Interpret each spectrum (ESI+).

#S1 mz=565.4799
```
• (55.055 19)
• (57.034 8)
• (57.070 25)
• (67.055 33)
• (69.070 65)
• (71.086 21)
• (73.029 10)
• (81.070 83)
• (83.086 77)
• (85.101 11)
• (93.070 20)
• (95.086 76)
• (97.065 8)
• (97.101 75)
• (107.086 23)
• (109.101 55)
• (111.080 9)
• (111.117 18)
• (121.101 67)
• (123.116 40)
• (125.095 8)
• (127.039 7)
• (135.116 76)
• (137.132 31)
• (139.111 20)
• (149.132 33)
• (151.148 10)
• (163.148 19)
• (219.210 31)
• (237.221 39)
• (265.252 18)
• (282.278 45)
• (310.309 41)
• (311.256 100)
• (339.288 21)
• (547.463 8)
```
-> C35H65O5+; most likely C35H64O5 as [M+H]+. No structure assigned. Likely class: Glycerolipids. (p = 0.91). Retention 1325 s.
Peak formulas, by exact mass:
- m/z 55.055 C4H7+
- m/z 57.034 C3H5O+
- m/z 57.070 C4H9+
- m/z 67.055 C5H7+
- m/z 69.070 C5H9+
- m/z 71.086 C5H11+
- m/z 73.029 C3H5O2+
- m/z 81.070 C6H9+
- m/z 83.086 C6H11+
- m/z 85.101 C6H13+
- m/z 93.070 C7H9+
- m/z 95.086 C7H11+
- m/z 97.065 C6H9O+
- m/z 97.101 C7H13+
- m/z 107.086 C8H11+
- m/z 109.101 C8H13+
- m/z 111.080 C7H11O+
- m/z 111.117 C8H15+
- m/z 121.101 C9H13+
- m/z 123.116 C9H15+
- m/z 125.095 C8H13O+
- m/z 127.039 C6H7O3+
- m/z 135.116 C10H15+
- m/z 137.132 C10H17+
- m/z 139.111 C9H15O+
- m/z 149.132 C11H17+
- m/z 151.148 C11H19+
- m/z 163.148 C12H19+
- m/z 219.210 C16H27+
- m/z 237.221 C16H29O+
- m/z 265.252 C18H33O+
- m/z 311.256 C19H35O3+
- m/z 339.288 C21H39O3+

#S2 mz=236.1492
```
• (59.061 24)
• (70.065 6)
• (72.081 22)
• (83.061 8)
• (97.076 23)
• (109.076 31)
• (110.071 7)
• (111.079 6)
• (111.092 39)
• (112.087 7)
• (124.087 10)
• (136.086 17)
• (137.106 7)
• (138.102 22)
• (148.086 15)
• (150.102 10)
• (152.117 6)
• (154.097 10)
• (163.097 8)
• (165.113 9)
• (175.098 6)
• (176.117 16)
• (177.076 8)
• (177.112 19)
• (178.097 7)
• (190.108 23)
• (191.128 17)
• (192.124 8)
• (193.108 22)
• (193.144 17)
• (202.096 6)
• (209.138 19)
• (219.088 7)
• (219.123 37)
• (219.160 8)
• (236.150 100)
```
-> Ion formula C11H18N5O+; adduct and structure open. This ion alone may not settle the call. (p = 0.96). Retention 1326 s.
Peak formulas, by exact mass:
- m/z 59.061 C2H7N2+
- m/z 70.065 C4H8N+
- m/z 72.081 C4H10N+
- m/z 83.061 C4H7N2+
- m/z 97.076 C5H9N2+
- m/z 109.076 C6H9N2+
- m/z 110.071 C5H8N3+
- m/z 111.092 C6H11N2+
- m/z 112.087 C5H10N3+
- m/z 124.087 C6H10N3+
- m/z 136.086 C7H10N3+
- m/z 137.106 C8H13N2+ loss of C3H5N3O
- m/z 138.102 C7H12N3+ loss of C4H6N2O
- m/z 148.086 C8H10N3+ loss of C3H8N2O
- m/z 150.102 C8H12N3+ loss of C3H6N2O
- m/z 152.117 C8H14N3+ loss of C3H4N2O
- m/z 154.097 C7H12N3O+ loss of C4H6N2
- m/z 163.097 C8H11N4+ loss of C3H7NO
- m/z 165.113 C8H13N4+ loss of C3H5NO
- m/z 175.098 C9H11N4+ loss of C2H7NO
- m/z 176.117 C10H14N3+ loss of CH4N2O
- m/z 177.076 C8H9N4O+ loss of C3H9N
- m/z 178.097 C9H12N3O+ loss of C2H6N2
- m/z 190.108 C9H12N5+ loss of C2H6O
- m/z 191.128 C10H15N4+ loss of CH3NO
- m/z 192.124 C9H14N5+ loss of C2H4O
- m/z 193.108 C9H13N4O+ loss of C2H5N
- m/z 193.144 C10H17N4+ loss of HNCO
- m/z 219.123 C11H15N4O+ loss of NH3
- m/z 236.150 C11H18N5O+ (precursor)

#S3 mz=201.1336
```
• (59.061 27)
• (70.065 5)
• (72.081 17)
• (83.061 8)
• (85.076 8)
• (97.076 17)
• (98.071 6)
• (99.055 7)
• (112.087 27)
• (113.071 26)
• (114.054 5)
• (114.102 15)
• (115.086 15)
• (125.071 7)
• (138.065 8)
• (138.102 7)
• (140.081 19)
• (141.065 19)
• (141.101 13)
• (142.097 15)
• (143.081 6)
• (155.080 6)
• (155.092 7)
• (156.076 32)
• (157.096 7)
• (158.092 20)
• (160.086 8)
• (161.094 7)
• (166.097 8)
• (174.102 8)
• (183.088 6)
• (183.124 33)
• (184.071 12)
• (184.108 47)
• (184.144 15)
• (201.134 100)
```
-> Tentative composition C8H17N4O2+. (p = 0.73). Retention 1327 s.
Peak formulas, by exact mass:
- m/z 59.061 C2H7N2+
- m/z 70.065 C4H8N+
- m/z 72.081 C4H10N+
- m/z 83.061 C4H7N2+
- m/z 85.076 C4H9N2+
- m/z 97.076 C5H9N2+
- m/z 98.071 C4H8N3+
- m/z 99.055 C4H7N2O+
- m/z 112.087 C5H10N3+ loss of C3H7NO2
- m/z 113.071 C5H9N2O+ loss of C3H8N2O
- m/z 114.054 C5H8NO2+ loss of C3H9N3
- m/z 114.102 C5H12N3+ loss of C3H5NO2
- m/z 115.086 C5H11N2O+ loss of C3H6N2O
- m/z 125.071 C6H9N2O+ loss of C2H8N2O
- m/z 138.065 C6H8N3O+ loss of C2H9NO
- m/z 138.102 C7H12N3+ loss of CH5NO2
- m/z 140.081 C6H10N3O+ loss of C2H7NO
- m/z 141.065 C6H9N2O2+ loss of C2H8N2
- m/z 141.101 C7H13N2O+ loss of CH4N2O
- m/z 142.097 C6H12N3O+ loss of C2H5NO
- m/z 143.081 C6H11N2O2+ loss of C2H6N2
- m/z 155.080 C7H11N2O2+ loss of CH6N2
- m/z 155.092 C6H11N4O+ loss of C2H6O
- m/z 156.076 C6H10N3O2+ loss of C2H7N
- m/z 157.096 C7H13N2O2+ loss of CH4N2
- m/z 158.092 C6H12N3O2+ loss of C2H5N
- m/z 166.097 C8H12N3O+ loss of H2O + NH3
- m/z 183.124 C8H15N4O+ loss of H2O
- m/z 184.108 C8H14N3O2+ loss of NH3
- m/z 201.134 C8H17N4O2+ (precursor)
Candidates, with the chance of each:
- 2-[2-(1H-imidazol-5-yl)ethylamino]propanoic acid, CC(NCCc1cnc[nH]1)C(=O)O as [M+NH4]+ 6%
- CC(=O)C(=O)NCCCCNC(=N)N as [M+H]+ (in silico) 5%
- something else 89%

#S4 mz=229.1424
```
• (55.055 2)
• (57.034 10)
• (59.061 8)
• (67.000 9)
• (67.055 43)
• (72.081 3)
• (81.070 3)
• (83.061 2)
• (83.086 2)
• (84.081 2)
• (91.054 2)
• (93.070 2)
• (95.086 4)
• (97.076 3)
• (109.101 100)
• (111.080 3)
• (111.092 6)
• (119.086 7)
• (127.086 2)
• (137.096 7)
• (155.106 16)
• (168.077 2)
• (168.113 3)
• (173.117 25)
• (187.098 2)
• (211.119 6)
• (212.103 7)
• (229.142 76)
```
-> C12H21O4+; most likely C12H20O4 as [M+H]+. No structure assigned. (p = 0.95). Retention 1329 s.
Peak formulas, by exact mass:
- m/z 57.034 C3H5O+
- m/z 67.055 C5H7+
- m/z 109.101 C8H13+
- m/z 119.086 C9H11+
- m/z 137.096 C9H13O+ loss of C3H8O3
- m/z 155.106 C9H15O2+ loss of C3H6O2
- m/z 173.117 C9H17O3+ loss of C3H4O
- m/z 229.142 C12H21O4+ (precursor)

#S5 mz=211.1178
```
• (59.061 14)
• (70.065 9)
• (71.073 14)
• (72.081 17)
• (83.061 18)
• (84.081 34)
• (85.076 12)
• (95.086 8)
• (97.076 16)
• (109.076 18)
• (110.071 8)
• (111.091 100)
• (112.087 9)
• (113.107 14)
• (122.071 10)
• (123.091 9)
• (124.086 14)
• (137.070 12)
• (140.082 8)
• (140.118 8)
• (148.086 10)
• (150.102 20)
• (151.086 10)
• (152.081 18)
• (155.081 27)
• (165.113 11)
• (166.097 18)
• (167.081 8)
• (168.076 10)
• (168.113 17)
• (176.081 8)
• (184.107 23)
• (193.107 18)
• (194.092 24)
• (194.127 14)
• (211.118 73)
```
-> Ion formula C9H15N4O2+; adduct and structure open. (p = 0.97). Retention 1333 s.
Peak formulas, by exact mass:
- m/z 59.061 C2H7N2+
- m/z 70.065 C4H8N+
- m/z 72.081 C4H10N+
- m/z 83.061 C4H7N2+
- m/z 84.081 C5H10N+
- m/z 85.076 C4H9N2+
- m/z 95.086 C7H11+
- m/z 97.076 C5H9N2+
- m/z 109.076 C6H9N2+
- m/z 110.071 C5H8N3+
- m/z 111.091 C6H11N2+
- m/z 112.087 C5H10N3+ loss of C4H5NO2
- m/z 113.107 C6H13N2+ loss of C3H2N2O2
- m/z 122.071 C6H8N3+ loss of C3H7NO2
- m/z 123.091 C7H11N2+ loss of C2H4N2O2
- m/z 124.086 C6H10N3+ loss of C3H5NO2
- m/z 137.070 C7H9N2O+ loss of C2H6N2O
- m/z 140.082 C6H10N3O+ loss of C3H5NO
- m/z 140.118 C7H14N3+ loss of C2HNO2
- m/z 148.086 C8H10N3+ loss of CH5NO2
- m/z 150.102 C8H12N3+ loss of CH3NO2
- m/z 151.086 C8H11N2O+ loss of CH4N2O
- m/z 152.081 C7H10N3O+ loss of C2H5NO
- m/z 155.081 C7H11N2O2+ loss of C2H4N2
- m/z 165.113 C8H13N4+ loss of CH2O2
- m/z 166.097 C8H12N3O+ loss of CH3NO
- m/z 167.081 C8H11N2O2+ loss of CH4N2
- m/z 168.076 C7H10N3O2+ loss of C2H5N
- m/z 168.113 C8H14N3O+ loss of HNCO
- m/z 176.081 C9H10N3O+ loss of H2O + NH3
- m/z 184.107 C8H14N3O2+ loss of HCN
- m/z 193.107 C9H13N4O+ loss of H2O
- m/z 194.092 C9H12N3O2+ loss of NH3
- m/z 211.118 C9H15N4O2+ (precursor)

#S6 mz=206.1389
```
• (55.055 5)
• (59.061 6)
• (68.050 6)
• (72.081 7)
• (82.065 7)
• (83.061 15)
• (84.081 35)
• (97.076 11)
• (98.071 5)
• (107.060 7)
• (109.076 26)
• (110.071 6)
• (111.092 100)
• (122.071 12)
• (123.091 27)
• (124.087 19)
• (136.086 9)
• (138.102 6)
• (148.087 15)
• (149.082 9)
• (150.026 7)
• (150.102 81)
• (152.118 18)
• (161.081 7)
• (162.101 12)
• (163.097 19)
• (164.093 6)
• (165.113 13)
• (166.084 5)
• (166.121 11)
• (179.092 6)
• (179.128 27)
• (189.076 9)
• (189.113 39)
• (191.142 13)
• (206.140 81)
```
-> Ion formula C10H16N5+; adduct and structure open. (p = 0.93). Retention 1334 s.
Peak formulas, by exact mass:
- m/z 55.055 C4H7+
- m/z 59.061 C2H7N2+
- m/z 68.050 C4H6N+
- m/z 72.081 C4H10N+
- m/z 82.065 C5H8N+
- m/z 83.061 C4H7N2+
- m/z 84.081 C5H10N+
- m/z 97.076 C5H9N2+
- m/z 98.071 C4H8N3+
- m/z 107.060 C6H7N2+ loss of C4H9N3
- m/z 109.076 C6H9N2+ loss of C4H7N3
- m/z 110.071 C5H8N3+ loss of C5H8N2
- m/z 111.092 C6H11N2+ loss of C4H5N3
- m/z 122.071 C6H8N3+ loss of C4H8N2
- m/z 123.091 C7H11N2+ loss of C3H5N3
- m/z 124.087 C6H10N3+ loss of C4H6N2
- m/z 136.086 C7H10N3+ loss of C3H6N2
- m/z 138.102 C7H12N3+ loss of C3H4N2
- m/z 148.087 C8H10N3+ loss of C2H6N2
- m/z 149.082 C7H9N4+ loss of C3H7N
- m/z 150.102 C8H12N3+ loss of C2H4N2
- m/z 152.118 C8H14N3+ loss of C2H2N2
- m/z 162.101 C9H12N3+ loss of CH4N2
- m/z 163.097 C8H11N4+ loss of C2H5N
- m/z 164.093 C7H10N5+ loss of C3H6
- m/z 165.113 C8H13N4+ loss of C2H3N
- m/z 166.121 C8H14N4+•
- m/z 179.128 C9H15N4+ loss of HCN
- m/z 189.113 C10H13N4+ loss of NH3
- m/z 206.140 C10H16N5+ (precursor)

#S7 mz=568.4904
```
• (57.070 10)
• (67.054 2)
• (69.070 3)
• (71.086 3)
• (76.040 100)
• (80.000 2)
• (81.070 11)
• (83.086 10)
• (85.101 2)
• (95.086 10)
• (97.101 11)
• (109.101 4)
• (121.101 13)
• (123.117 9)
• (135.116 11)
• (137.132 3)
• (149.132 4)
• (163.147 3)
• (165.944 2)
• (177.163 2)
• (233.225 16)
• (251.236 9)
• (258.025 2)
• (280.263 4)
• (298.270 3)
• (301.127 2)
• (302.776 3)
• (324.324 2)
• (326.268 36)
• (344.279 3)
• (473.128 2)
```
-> Ion formula C34H66NO5+; adduct and structure open. Likely class: Carboxylic acids and derivatives. (p = 1.00). Retention 1346 s.
Peak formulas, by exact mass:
- m/z 57.070 C4H9+
- m/z 76.040 C2H6NO2+
- m/z 81.070 C6H9+
- m/z 83.086 C6H11+
- m/z 95.086 C7H11+
- m/z 97.101 C7H13+
- m/z 109.101 C8H13+
- m/z 121.101 C9H13+
- m/z 123.117 C9H15+
- m/z 135.116 C10H15+
- m/z 233.225 C17H29+
- m/z 251.236 C17H31O+
- m/z 326.268 C19H36NO3+

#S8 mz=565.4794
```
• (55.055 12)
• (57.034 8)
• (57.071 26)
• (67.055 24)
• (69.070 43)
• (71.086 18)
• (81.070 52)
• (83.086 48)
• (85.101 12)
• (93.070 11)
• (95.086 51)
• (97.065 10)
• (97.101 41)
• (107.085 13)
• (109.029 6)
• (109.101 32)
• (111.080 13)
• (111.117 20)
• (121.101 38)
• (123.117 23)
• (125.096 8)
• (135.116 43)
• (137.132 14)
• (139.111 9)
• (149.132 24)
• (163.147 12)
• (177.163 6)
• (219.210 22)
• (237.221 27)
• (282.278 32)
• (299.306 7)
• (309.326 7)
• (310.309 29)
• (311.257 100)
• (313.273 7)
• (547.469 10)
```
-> C35H65O5+; most likely C35H64O5 as [M+H]+. No structure assigned. Likely class: Glycerolipids. (p = 0.92). Retention 1346 s.
Peak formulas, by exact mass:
- m/z 55.055 C4H7+
- m/z 57.034 C3H5O+
- m/z 57.071 C4H9+
- m/z 67.055 C5H7+
- m/z 69.070 C5H9+
- m/z 71.086 C5H11+
- m/z 81.070 C6H9+
- m/z 83.086 C6H11+
- m/z 85.101 C6H13+
- m/z 93.070 C7H9+
- m/z 95.086 C7H11+
- m/z 97.065 C6H9O+
- m/z 97.101 C7H13+
- m/z 107.085 C8H11+
- m/z 109.029 C6H5O2+
- m/z 109.101 C8H13+
- m/z 111.080 C7H11O+
- m/z 111.117 C8H15+
- m/z 121.101 C9H13+
- m/z 123.117 C9H15+
- m/z 125.096 C8H13O+
- m/z 135.116 C10H15+
- m/z 137.132 C10H17+
- m/z 139.111 C9H15O+
- m/z 149.132 C11H17+
- m/z 163.147 C12H19+
- m/z 177.163 C13H21+
- m/z 219.210 C16H27+
- m/z 237.221 C16H29O+
- m/z 311.257 C19H35O3+
- m/z 313.273 C19H37O3+

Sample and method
Organism: Polaribacter dokdonensis
Acquired on: Q Exactive Plus
Preparation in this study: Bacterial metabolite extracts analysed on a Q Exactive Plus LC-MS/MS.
This injection: material: bacterial metabolite extract; setting: Wadden Sea isolate
Data set: microbeMASST submission MPI Bremen
MassIVE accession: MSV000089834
